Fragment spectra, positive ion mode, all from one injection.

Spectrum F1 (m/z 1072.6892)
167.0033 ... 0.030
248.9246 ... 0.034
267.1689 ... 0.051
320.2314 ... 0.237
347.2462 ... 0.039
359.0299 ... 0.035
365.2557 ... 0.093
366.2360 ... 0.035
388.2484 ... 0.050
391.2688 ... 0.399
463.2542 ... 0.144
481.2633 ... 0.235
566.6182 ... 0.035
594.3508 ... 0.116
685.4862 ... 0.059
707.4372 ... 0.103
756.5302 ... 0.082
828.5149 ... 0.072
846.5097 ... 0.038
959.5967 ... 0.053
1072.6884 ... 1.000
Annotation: Surfactin D, CC(C)CCCCCCCCCCC1CC(=O)NC(CCC(=O)O)C(=O)NC(CC(C)C)C(=O)NC(CC(C)C)C(=O)NC(C(C)C)C(=O)NC(CC(=O)O)C(=O)NC(CC(C)C)C(=O)NC(CC(C)C)C(=O)O1 or a close isomer (C54H95N7O13, [M+Na]+). It comes off at 348 s.
Chance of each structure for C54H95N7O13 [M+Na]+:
  Surfactin D, CC(C)CCCCCCCCCCC1CC(=O)NC(CCC(=O)O)C(=O)NC(CC(C)C)C(=O)NC(CC(C)C)C(=O)NC(C(C)C)C(=O)NC(CC(=O)O)C(=O)NC(CC(C)C)C(=O)NC(CC(C)C)C(=O)O1 0.35
  CCC(C)CCCCCCCCC1CC(=O)NC(CCC(=O)OC)C(=O)NC(CC(C)C)C(=O)NC(CC(C)C)C(=O)NC(C(C)C)C(=O)NC(CC(=O)O)C(=O)NC(CC(C)C)C(=O)NC(CC(C)C)C(=O)O1 0.09
  CCCC1NC(=O)C(CCC(=O)O)NC(=O)CC(CCCCCCCCCCCC(C)C)OC(=O)C(C(C)C)NC(=O)C(CC(C)C)NC(=O)C(CC(=O)O)NC(=O)C(CC(C)C)NC(=O)C(CC(C)C)NC1=O 0.07
  CCC(C)C1NC(=O)C(CC(C)C)NC(=O)C(CC(=O)O)NC(=O)C(C(C)C)NC(=O)C(CC(C)C)NC(=O)C(CC(C)C)NC(=O)C(CCC(=O)O)NC(=O)CC(CCCCCCCCCCC(C)C)OC1=O (in silico) 0.04
  CCC(C)CCCCCCCCC1CC(=O)NC(CCC(=O)OC)C(=O)NC(CC(C)C)C(=O)NC(CC(C)C)C(=O)NC(C(C)C)C(=O)NC(CC(=O)O)C(=O)NC(CC(C)C)C(=O)NC(C(C)CC)C(=O)O1 0.04
  none of these 0.41
Fragment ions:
  1072.6884 C54H95N7NaO13+ precursor
  828.5149 C44H70N5O10+
  320.2314 C16H31N3NaO2+
  267.1689 C12H24N2NaO3+

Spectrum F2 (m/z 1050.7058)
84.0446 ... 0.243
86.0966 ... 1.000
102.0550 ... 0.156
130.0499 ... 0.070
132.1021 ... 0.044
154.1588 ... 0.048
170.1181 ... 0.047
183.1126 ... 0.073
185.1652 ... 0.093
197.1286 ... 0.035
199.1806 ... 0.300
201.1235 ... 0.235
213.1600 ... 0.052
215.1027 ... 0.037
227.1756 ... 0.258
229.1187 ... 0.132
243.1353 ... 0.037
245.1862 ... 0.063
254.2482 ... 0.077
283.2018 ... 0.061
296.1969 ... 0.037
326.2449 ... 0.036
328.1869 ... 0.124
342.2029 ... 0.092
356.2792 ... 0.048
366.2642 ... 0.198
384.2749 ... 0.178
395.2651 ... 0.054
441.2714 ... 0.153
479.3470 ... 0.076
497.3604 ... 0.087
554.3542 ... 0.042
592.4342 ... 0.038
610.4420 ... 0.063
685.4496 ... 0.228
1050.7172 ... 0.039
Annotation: C54H96N7O13+; most likely C54H95N7O13 as [M+H]+. No structure assigned. Likely class: Peptidomimetics. It comes off at 350 s.
Chance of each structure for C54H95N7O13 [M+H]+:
  Surfactin D, CC(C)CCCCCCCCCCC1CC(=O)NC(CCC(=O)O)C(=O)NC(CC(C)C)C(=O)NC(CC(C)C)C(=O)NC(C(C)C)C(=O)NC(CC(=O)O)C(=O)NC(CC(C)C)C(=O)NC(CC(C)C)C(=O)O1 0.15
  CCCCCCCCCCCCCC1CC(=O)NC(CCC(=O)O)C(=O)NC(CC(C)C)C(=O)NC(CC(C)C)C(=O)NC(C(C)C)C(=O)NC(CC(=O)O)C(=O)NC(CC(C)C)C(=O)NC(CC(C)C)C(=O)O1 (in silico) 0.14
  CCC(C)C1NC(=O)C(CC(C)C)NC(=O)C(CC(=O)O)NC(=O)C(C(C)C)NC(=O)C(CC(C)C)NC(=O)C(CC(C)C)NC(=O)C(CCC(=O)O)NC(=O)CC(CCCCCCCCCCC(C)C)OC1=O (in silico) 0.04
  none of these 0.67
Fragment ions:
  1050.7172 C54H96N7O13+ precursor
  356.2792 C20H38NO4+
  328.1869 C15H26N3O5+
  283.2018 C15H27N2O3+
  254.2482 C16H32NO+
  245.1862 C12H25N2O3+
  229.1187 C10H17N2O4+
  227.1756 C12H23N2O2+
  213.1600 C11H21N2O2+
  201.1235 C9H17N2O3+
  199.1806 C11H23N2O+
  185.1652 C10H21N2O+
  183.1126 C9H15N2O2+
  170.1181 C9H16NO2+
  154.1588 C10H20N+
  132.1021 C6H14NO2+
  130.0499 C5H8NO3+
  102.0550 C4H8NO2+
  86.0966 C5H12N+
  84.0446 C4H6NO+

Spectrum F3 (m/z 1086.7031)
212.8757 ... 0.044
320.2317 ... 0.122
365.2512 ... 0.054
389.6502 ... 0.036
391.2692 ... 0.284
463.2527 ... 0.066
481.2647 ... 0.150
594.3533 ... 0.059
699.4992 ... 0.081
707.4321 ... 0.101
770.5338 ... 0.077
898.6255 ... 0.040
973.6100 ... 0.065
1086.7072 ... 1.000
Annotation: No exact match. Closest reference: Surfactin B, CC(C)CCCCCCCCC1CC(=O)NC(CCC(=O)O)C(=O)NC(CC(C)C)C(=O)NC(CC(C)C)C(=O)NC(C(C)C)C(=O)NC(CC(=O)O)C(=O)NC(CC(C)C)C(=O)NC(CC(C)C)C(=O)O1 ([M+Na]+ 1044.6567), shifted by +42.0470 (+C3H6). That gives C55H97N7O13 ([M+Na]+). The scaffold is a hypothesis. It comes off at 355 s.
Fragment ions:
  1086.7072 C55H97N7NaO13+ precursor
  320.2317 C16H31N3NaO2+

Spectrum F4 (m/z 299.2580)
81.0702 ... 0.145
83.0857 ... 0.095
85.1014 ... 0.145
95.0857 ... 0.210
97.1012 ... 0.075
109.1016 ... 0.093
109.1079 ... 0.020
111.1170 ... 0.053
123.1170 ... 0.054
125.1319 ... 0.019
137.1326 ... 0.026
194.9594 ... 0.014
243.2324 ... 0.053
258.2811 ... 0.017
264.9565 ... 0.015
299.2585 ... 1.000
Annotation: Ion formula C18H35O3+; adduct and structure open. Possibly formed in the source. It comes off at 355 s.
Fragment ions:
  299.2585 C18H35O3+ precursor
  243.2324 C15H31O2+ (loss of C3H4O)
  137.1326 C10H17+
  125.1319 C9H17+
  123.1170 C9H15+
  111.1170 C8H15+
  109.1016 C8H13+
  97.1012 C7H13+
  95.0857 C7H11+
  85.1014 C6H13+
  83.0857 C6H11+
  81.0702 C6H9+

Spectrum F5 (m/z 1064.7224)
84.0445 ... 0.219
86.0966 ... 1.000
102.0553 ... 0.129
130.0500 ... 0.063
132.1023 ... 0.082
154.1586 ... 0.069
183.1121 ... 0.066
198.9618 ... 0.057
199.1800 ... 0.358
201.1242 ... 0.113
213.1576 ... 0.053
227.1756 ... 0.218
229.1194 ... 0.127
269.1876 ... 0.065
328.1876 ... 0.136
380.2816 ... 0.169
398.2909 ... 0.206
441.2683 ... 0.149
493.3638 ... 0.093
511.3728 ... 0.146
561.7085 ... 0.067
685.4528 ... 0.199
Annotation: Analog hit: Surfactin B | CC(C)CCCCCCCCC1CC(=O)NC(CCC(=O)O)C(=O)NC(CC(C)C)C(=O)NC(CC(C)C)C(=O)NC(C(C)C)C(=O)NC(CC(=O)O)C(=O)NC(CC(C)C)C(=O)NC(CC(C)C)C(=O)O1 | [M+H]+ | delta +42.0470 | +C3H6. That gives C55H97N7O13 ([M+H]+). Suggests C3H6 more (longer chain). The link is tentative. It comes off at 355 s.
Fragment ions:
  227.1756 C12H23N2O2+
  201.1242 C9H17N2O3+
  199.1800 C11H23N2O+
  154.1586 C10H20N+
  132.1023 C6H14NO2+
  130.0500 C5H8NO3+
  102.0553 C4H8NO2+
  86.0966 C5H12N+
  84.0445 C4H6NO+

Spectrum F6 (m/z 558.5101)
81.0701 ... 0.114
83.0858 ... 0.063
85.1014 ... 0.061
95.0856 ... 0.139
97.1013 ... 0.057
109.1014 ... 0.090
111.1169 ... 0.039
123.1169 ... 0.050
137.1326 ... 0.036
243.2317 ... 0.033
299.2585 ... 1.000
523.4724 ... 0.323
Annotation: [M+NH4]+ of DG 15:0_15:0, C33H64O5 (rule-based lipid annotation). It comes off at 356 s.
Fragment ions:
  523.4724 C33H63O4+ (loss of H2O + NH3)
  299.2585 C18H35O3+
  123.1169 C9H15+
  109.1014 C8H13+
  97.1013 C7H13+
  95.0856 C7H11+
  85.1014 C6H13+
  83.0858 C6H11+
  81.0701 C6H9+

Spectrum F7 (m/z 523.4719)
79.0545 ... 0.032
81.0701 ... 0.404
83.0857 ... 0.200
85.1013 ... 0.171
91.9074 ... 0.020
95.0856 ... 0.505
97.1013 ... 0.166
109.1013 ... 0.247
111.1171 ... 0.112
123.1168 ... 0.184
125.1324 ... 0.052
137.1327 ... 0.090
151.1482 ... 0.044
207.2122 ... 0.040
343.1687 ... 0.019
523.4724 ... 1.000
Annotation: Ion formula probably C33H63O4+. It comes off at 356 s.
Fragment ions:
  523.4724 C33H63O4+ precursor
  151.1482 C11H19+
  137.1327 C10H17+
  125.1324 C9H17+
  123.1168 C9H15+
  111.1171 C8H15+
  109.1013 C8H13+
  97.1013 C7H13+
  95.0856 C7H11+
  85.1013 C6H13+
  83.0857 C6H11+
  81.0701 C6H9+
  79.0545 C6H7+

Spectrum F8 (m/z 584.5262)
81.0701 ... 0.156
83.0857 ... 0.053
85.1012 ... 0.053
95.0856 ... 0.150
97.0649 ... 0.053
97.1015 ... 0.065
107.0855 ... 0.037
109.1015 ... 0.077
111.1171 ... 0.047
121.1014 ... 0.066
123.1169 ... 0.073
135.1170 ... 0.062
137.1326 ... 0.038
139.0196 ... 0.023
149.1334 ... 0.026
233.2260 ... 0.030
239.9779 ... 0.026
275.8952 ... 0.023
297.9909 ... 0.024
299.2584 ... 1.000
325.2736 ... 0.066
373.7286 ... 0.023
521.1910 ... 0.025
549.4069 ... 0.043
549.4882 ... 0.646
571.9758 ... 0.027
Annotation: Fragments are those of a diacylglycerol. Mass fits DG 15:0_17:1, C35H66O5, as [M+NH4]+. It comes off at 357 s.
Fragment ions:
  549.4882 C35H65O4+ (loss of H2O + NH3)
  325.2736 C20H37O3+
  299.2584 C18H35O3+
  135.1170 C10H15+
  123.1169 C9H15+
  121.1014 C9H13+
  111.1171 C8H15+
  109.1015 C8H13+
  97.1015 C7H13+
  97.0649 C6H9O+
  95.0856 C7H11+
  85.1012 C6H13+
  83.0857 C6H11+
  81.0701 C6H9+

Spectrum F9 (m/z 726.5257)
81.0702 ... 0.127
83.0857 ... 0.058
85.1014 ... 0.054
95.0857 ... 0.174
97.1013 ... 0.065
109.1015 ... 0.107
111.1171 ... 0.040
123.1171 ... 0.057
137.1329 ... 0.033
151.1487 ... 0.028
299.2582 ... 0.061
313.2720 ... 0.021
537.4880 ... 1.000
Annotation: Lipid: PG 31:0 (C37H73O10P, [M+NH4]+). It comes off at 359 s.
Fragment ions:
  537.4880 C34H65O4+
  299.2582 C18H35O3+
  123.1171 C9H15+
  109.1015 C8H13+
  97.1013 C7H13+
  95.0857 C7H11+
  85.1014 C6H13+
  83.0857 C6H11+
  81.0702 C6H9+

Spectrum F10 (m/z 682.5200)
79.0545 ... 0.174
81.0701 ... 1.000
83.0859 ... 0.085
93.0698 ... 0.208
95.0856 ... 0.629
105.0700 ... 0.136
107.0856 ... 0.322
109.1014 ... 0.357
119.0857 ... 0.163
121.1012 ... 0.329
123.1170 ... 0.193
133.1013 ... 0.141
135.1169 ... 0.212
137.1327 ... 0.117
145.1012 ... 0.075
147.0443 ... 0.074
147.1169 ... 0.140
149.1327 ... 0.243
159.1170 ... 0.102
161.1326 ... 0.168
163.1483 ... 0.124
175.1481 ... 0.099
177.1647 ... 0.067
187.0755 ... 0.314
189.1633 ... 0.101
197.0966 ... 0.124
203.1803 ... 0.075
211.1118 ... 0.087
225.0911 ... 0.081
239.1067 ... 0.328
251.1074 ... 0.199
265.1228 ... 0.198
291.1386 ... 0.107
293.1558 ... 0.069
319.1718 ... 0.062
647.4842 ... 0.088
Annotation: C46H68NO3+; most likely C46H64O3 as [M+NH4]+. No structure assigned. Likely class: Prenol lipids. It comes off at 360 s.
Fragment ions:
  647.4842 C46H63O2+ (loss of H2O + NH3)
  291.1386 C20H19O2+
  265.1228 C18H17O2+
  251.1074 C17H15O2+
  239.1067 C16H15O2+
  225.0911 C15H13O2+
  211.1118 C15H15O+
  203.1803 C15H23+
  197.0966 C14H13O+
  189.1633 C14H21+
  187.0755 C12H11O2+
  177.1647 C13H21+
  175.1481 C13H19+
  163.1483 C12H19+
  161.1326 C12H17+
  159.1170 C12H15+
  149.1327 C11H17+
  147.1169 C11H15+
  147.0443 C9H7O2+
  145.1012 C11H13+
  137.1327 C10H17+
  135.1169 C10H15+
  133.1013 C10H13+
  123.1170 C9H15+
  121.1012 C9H13+
  119.0857 C9H11+
  109.1014 C8H13+
  107.0856 C8H11+
  105.0700 C8H9+
  95.0856 C7H11+
  93.0698 C7H9+
  83.0859 C6H11+
  81.0701 C6H9+
  79.0545 C6H7+

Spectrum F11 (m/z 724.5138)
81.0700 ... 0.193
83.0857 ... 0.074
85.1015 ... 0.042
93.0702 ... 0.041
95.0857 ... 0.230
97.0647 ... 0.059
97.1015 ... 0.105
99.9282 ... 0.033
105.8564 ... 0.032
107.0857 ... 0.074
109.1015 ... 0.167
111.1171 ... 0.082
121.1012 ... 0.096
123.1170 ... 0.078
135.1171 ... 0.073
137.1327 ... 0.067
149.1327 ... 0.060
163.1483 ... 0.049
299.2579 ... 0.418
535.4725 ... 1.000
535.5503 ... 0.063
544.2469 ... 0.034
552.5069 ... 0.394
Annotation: Level 3: PG 31:1 | C37H71O10P | [M+NH4]+. It comes off at 364 s.
Fragment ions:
  535.4725 C34H63O4+
  299.2579 C18H35O3+
  163.1483 C12H19+
  149.1327 C11H17+
  137.1327 C10H17+
  135.1171 C10H15+
  123.1170 C9H15+
  121.1012 C9H13+
  111.1171 C8H15+
  109.1015 C8H13+
  107.0857 C8H11+
  97.1015 C7H13+
  97.0647 C6H9O+
  95.0857 C7H11+
  93.0702 C7H9+
  85.1015 C6H13+
  83.0857 C6H11+
  81.0700 C6H9+

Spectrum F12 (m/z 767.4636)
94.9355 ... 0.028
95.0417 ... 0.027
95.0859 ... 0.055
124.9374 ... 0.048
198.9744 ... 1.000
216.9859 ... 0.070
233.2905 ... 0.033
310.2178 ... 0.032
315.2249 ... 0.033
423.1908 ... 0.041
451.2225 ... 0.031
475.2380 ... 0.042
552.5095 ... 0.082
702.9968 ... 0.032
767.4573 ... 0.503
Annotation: No confident match or formula. It comes off at 365 s.

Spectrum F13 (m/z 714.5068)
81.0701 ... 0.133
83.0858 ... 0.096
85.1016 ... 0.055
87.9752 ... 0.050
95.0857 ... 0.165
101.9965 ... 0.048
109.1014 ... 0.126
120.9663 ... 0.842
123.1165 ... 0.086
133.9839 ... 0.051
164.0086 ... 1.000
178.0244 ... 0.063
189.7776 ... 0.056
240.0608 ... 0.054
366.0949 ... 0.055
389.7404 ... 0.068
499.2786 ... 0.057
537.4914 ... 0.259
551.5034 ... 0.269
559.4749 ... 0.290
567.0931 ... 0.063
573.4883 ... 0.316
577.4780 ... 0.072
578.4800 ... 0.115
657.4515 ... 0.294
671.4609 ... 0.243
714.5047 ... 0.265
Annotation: C37H74NNaO8P+; most likely C37H74NO8P as [M+Na]+. No structure assigned. It comes off at 372 s.
Chance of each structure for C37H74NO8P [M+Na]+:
  CCCCCCCCCCCCCCCC(=O)OCC(COP(=O)(O)OCCNC)OC(=O)CCCCCCCCCCCCCC 0.23
  CCCCCCCCCCCCCCCC(=O)OC(COC(=O)CCCCCCCCCCCCCC)COP(=O)(O)OCCNC 0.20
  none of these 0.57
Fragment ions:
  714.5047 C37H74NNaO8P+ precursor
  671.4609 C35H69NaO8P+ (loss of C2H5N)
  578.4800 C35H64NO5+
  559.4749 C36H63O4+
  499.2786 C24H45NaO7P+
  240.0608 C5H16NNaO6P+
  178.0244 C3H10NNaO4P+
  164.0086 C2H8NNaO4P+
  123.1165 C9H15+
  109.1014 C8H13+
  95.0857 C7H11+
  85.1016 C6H13+
  83.0858 C6H11+
  81.0701 C6H9+

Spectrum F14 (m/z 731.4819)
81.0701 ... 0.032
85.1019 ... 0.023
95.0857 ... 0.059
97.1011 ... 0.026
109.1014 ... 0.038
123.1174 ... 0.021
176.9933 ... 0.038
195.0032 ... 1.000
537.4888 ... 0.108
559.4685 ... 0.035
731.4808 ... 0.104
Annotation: C37H73NaO10P+; most likely C37H73O10P as [M+Na]+. No structure assigned. Likely class: Glycerophospholipids. It comes off at 376 s.
Fragment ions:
  731.4808 C37H73NaO10P+ precursor
  537.4888 C34H65O4+
  195.0032 C3H9NaO6P+
  95.0857 C7H11+

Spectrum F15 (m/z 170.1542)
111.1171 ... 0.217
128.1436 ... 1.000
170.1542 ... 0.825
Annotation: C10H20NO+; most likely C10H19NO as [M+H]+. No structure assigned. It comes off at 376 s.
Fragment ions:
  170.1542 C10H20NO+ precursor
  128.1436 C8H18N+ (loss of C2H2O)
  111.1171 C8H15+ (loss of C2H5NO)

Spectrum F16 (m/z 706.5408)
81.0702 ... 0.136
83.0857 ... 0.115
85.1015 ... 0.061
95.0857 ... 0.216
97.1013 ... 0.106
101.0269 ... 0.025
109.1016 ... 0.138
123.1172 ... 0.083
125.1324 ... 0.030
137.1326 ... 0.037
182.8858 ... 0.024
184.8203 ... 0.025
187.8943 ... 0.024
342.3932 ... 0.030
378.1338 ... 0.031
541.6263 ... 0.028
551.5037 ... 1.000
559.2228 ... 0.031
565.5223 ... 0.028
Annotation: Ion formula C38H77NO8P+; adduct and structure open. Likely class: Glycerophospholipids. It comes off at 376 s.
Fragment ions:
  551.5037 C35H67O4+
  123.1172 C9H15+
  109.1016 C8H13+
  97.1013 C7H13+
  95.0857 C7H11+
  85.1015 C6H13+
  83.0857 C6H11+
  81.0702 C6H9+

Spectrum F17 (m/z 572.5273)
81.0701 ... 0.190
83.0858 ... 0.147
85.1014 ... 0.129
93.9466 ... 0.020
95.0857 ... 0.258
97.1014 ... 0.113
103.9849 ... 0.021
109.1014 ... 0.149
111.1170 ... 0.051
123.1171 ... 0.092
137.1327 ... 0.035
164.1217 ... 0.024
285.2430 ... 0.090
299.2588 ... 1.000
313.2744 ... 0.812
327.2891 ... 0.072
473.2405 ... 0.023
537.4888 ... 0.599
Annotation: [M+NH4]+ of DG 15:0_16:0, C34H66O5 (rule-based lipid annotation). It comes off at 393 s.
Fragment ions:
  537.4888 C34H65O4+ (loss of H2O + NH3)
  327.2891 C20H39O3+
  313.2744 C19H37O3+
  299.2588 C18H35O3+
  285.2430 C17H33O3+
  123.1171 C9H15+
  111.1170 C8H15+
  109.1014 C8H13+
  97.1014 C7H13+
  95.0857 C7H11+
  85.1014 C6H13+
  83.0858 C6H11+
  81.0701 C6H9+

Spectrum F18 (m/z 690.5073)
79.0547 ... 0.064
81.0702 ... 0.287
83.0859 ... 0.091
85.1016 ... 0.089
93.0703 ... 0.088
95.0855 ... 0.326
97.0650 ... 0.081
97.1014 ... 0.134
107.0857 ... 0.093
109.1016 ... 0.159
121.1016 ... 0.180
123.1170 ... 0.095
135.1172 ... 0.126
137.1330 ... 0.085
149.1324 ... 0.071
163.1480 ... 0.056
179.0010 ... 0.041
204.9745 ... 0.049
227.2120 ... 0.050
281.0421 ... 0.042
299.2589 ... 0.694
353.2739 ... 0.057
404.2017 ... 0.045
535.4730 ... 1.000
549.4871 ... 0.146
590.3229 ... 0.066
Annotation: Ion formula C37H73NO8P+; adduct and structure open. Likely class: Glycerophospholipids. It comes off at 395 s.
Fragment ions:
  549.4871 C35H65O4+
  535.4730 C34H63O4+
  299.2589 C18H35O3+
  281.0421 C9H14O8P+
  163.1480 C12H19+
  149.1324 C11H17+
  137.1330 C10H17+
  135.1172 C10H15+
  123.1170 C9H15+
  121.1016 C9H13+
  109.1016 C8H13+
  107.0857 C8H11+
  97.1014 C7H13+
  97.0650 C6H9O+
  95.0855 C7H11+
  93.0703 C7H9+
  85.1016 C6H13+
  83.0859 C6H11+
  81.0702 C6H9+
  79.0547 C6H7+

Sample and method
Organism or sample type: Bacillus subtilis
Mass spectrometer: Q Exactive
Preparation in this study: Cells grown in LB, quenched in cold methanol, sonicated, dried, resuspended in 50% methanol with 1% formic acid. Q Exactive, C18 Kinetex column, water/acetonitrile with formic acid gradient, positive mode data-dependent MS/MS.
Dataset: Bacillus-Fungus interaction IV
Tags: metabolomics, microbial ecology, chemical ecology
